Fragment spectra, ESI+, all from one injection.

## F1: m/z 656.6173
57.0704 8 <C4H9+>, 59.0498 10 <C3H7O+>, 60.0449 100 <C2H6NO+>, 86.0602 7 <C4H8NO+>, 95.0857 8 <C7H11+>, 97.1014 6 <C7H13+>, 264.2687 52 <C18H34N+>, 265.2525 9 <C18H33O+>, 282.2787 95 <C18H36NO+>, 283.2822 18, 300.2894 24 <C18H38NO2+>, 620.6139 8, 638.6115 45 <C40H80NO4+ loss of H2O>, 639.6116 21.
Interpretation: Ion C40H82NO5+, likely [M+H]+ of C40H81NO5; structure open. Estimated probability 0.98. RT 6.8 min.

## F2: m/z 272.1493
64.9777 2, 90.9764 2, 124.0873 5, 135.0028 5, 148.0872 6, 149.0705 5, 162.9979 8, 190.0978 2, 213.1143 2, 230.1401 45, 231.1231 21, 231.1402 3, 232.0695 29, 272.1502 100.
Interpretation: No confident match or formula. RT 6.9 min.

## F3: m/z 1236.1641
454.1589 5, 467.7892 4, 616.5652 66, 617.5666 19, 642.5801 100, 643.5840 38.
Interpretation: Unassigned. RT 7.0 min.

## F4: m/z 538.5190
82.0654 4, 252.2687 10 <C17H34N+>, 264.2685 100 <C18H34N+>, 265.2719 18, 282.2786 17 <C18H36NO+>, 283.2817 4, 520.5089 4 <C34H66NO2+ loss of H2O>.
Interpretation: Level 3: Cer 18:1;O2/16:0 | C34H67NO3 | [M+H]+. Double-bond positions are not determined. RT 7.0 min.

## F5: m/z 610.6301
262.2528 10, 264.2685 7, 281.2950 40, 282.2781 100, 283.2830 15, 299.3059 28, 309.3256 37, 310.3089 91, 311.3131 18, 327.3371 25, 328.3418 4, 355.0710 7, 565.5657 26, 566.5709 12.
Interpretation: Unassigned. RT 7.0 min.

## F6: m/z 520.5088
82.0653 6 <C5H8N+>, 252.2684 8 <C17H34N+>, 264.2685 100 <C18H34N+>, 265.2719 19, 282.2778 12 <C18H36NO+>.
Interpretation: [M+H-H2O]+ of Cer 18:1;O2/16:0, C34H67NO3 (rule-based lipid annotation). RT 7.0 min.

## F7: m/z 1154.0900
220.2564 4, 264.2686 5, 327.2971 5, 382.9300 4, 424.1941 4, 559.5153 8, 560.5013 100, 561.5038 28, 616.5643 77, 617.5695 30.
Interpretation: Unassigned. RT 7.0 min.

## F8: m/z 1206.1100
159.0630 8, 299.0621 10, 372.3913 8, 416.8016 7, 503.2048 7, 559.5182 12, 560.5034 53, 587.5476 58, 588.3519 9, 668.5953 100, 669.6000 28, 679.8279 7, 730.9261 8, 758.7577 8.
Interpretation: Unknown. RT 7.1 min.

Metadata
Sample origin: Homo sapiens
Mass spectrometer: Q Exactive
Method: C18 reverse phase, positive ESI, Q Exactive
Time: day 7
Extract: ethanol-water (9:1)
Material: feces
MassIVE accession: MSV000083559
